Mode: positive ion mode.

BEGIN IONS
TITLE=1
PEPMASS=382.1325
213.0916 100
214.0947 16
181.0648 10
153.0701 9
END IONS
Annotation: No confident match or formula. RT 201 s.

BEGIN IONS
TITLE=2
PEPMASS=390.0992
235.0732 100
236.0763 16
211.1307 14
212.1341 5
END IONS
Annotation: Unassigned. RT 199 s.

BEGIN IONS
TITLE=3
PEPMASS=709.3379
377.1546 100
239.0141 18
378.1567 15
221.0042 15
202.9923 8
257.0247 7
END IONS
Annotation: Not annotated. RT 272 s.

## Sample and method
Organism or sample type: Homo sapiens
MS platform: maXis
Study design: Pregnant participants took a probiotic supplement intended to promote a vaginal microbiome associated with lower risk of spontaneous preterm birth. Vaginal swabs, rectal swabs and urine were collected before and after supplementation and profiled by untargeted LC-MS/MS.
Clinical group: pregnant
Method: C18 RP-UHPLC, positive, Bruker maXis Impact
Treatment: after probiotic supplement
Material: urine
Data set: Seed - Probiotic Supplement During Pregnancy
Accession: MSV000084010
